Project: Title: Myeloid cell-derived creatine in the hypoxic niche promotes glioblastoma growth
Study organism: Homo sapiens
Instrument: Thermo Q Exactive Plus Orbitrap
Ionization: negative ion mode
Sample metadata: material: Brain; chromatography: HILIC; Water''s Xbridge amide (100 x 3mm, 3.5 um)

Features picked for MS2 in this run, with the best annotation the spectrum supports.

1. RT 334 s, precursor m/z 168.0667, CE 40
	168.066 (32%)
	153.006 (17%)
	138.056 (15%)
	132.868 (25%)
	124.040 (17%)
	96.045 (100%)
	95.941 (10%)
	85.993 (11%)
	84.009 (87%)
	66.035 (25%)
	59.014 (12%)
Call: Composition C8H10NO3-; not identified further.
Peak formulas, by exact mass: 59.014 C2H3O2- | 66.035 C4H4N- | 84.009 C3H2NO2- loss of C5H8O | 96.045 C5H6NO- loss of C3H4O2 | 124.040 C6H6NO2- loss of C2H4O | 138.056 C7H8NO2- loss of CH2O | 168.066 C8H10NO3- precursor

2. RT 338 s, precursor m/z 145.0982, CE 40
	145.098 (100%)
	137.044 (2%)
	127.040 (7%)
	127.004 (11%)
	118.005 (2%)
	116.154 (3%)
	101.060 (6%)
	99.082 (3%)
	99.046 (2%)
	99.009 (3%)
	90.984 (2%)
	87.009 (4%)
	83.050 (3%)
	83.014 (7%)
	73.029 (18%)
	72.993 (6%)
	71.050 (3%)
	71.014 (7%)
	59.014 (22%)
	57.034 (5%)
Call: Composition C6H13N2O2-; not identified further.
Peak formulas, by exact mass: 57.034 C3H5O- loss of C3H8N2O | 59.014 C2H3O2- loss of C4H10N2 | 71.014 C3H3O2- loss of C3H10N2 | 71.050 C4H7O- loss of C2H6N2O | 73.029 C3H5O2- loss of C3H8N2 | 83.050 C5H7O- loss of CH6N2O | 99.046 C5H7O2- loss of CH6N2 | 101.060 C5H9O2- loss of CH4N2 | 145.098 C6H13N2O2- precursor

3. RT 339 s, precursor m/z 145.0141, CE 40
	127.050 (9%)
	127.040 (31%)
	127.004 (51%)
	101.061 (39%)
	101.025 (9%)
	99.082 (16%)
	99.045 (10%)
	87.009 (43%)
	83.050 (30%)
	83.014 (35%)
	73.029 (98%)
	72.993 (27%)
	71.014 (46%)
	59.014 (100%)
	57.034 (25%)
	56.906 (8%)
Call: Composition C5H5O5-; not identified further.
Peak formulas, by exact mass: 57.034 C3H5O- loss of C2O4 | 59.014 C2H3O2- loss of C3H2O3 | 71.014 C3H3O2- loss of C2H2O3 | 72.993 C2HO3- loss of C3H4O2 | 73.029 C3H5O2- loss of C2O3 | 83.014 C4H3O2- loss of CH2O3 | 87.009 C3H3O3- loss of C2H2O2 | 101.025 C4H5O3- loss of CO2 | 127.004 C5H3O4- loss of H2O

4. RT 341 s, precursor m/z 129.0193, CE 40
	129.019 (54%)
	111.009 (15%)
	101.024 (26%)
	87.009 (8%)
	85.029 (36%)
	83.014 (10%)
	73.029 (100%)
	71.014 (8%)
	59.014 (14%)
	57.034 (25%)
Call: Composition C5H5O4-; not identified further.
Peak formulas, by exact mass: 57.034 C3H5O- loss of C2O3 | 59.014 C2H3O2- loss of C3H2O2 | 71.014 C3H3O2- loss of C2H2O2 | 73.029 C3H5O2- loss of C2O2 | 83.014 C4H3O2- loss of CH2O2 | 85.029 C4H5O2- loss of CO2 | 87.009 C3H3O3- loss of C2H2O | 101.024 C4H5O3- loss of CO | 111.009 C5H3O3- loss of H2O | 129.019 C5H5O4- precursor

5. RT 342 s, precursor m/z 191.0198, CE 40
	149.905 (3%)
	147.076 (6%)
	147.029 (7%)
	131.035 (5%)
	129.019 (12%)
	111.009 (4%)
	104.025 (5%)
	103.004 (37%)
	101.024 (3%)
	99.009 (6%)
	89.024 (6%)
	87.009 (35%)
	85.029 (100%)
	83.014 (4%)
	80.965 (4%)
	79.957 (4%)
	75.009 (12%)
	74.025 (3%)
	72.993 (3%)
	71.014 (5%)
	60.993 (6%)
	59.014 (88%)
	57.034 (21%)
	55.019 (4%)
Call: Composition C6H7O7-; not identified further.
Peak formulas, by exact mass: 55.019 C3H3O- | 57.034 C3H5O- | 59.014 C2H3O2- | 60.993 CHO3- | 71.014 C3H3O2- | 75.009 C2H3O3- | 85.029 C4H5O2- | 87.009 C3H3O3- | 89.024 C3H5O3- | 99.009 C4H3O3- loss of C2H4O4 | 103.004 C3H3O4- loss of C3H4O3 | 111.009 C5H3O3- loss of CH4O4 | 129.019 C5H5O4- loss of CH2O3 | 147.029 C5H7O5- loss of CO2

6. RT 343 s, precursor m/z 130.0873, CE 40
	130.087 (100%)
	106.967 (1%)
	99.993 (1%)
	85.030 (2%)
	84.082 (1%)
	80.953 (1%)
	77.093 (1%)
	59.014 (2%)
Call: Composition C6H12NO2-; not identified further.
Peak formulas, by exact mass: 59.014 C2H3O2- loss of C4H9N | 84.082 C5H10N- loss of CH2O2 | 85.030 C4H5O2- loss of C2H7N | 130.087 C6H12NO2- precursor

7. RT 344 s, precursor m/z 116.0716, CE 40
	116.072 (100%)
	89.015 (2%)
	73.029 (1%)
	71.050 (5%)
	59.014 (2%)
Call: Composition C5H10NO2-; not identified further.
Peak formulas, by exact mass: 59.014 C2H3O2- loss of C3H7N | 71.050 C4H7O- loss of CH3NO | 73.029 C3H5O2- loss of C2H5N | 116.072 C5H10NO2- precursor

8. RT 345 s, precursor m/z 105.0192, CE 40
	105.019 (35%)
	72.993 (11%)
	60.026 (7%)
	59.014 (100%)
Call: Composition C3H5O4-; not identified further.
Peak formulas, by exact mass: 59.014 C2H3O2- loss of CH2O2 | 72.993 C2HO3- loss of CH4O | 105.019 C3H5O4- precursor
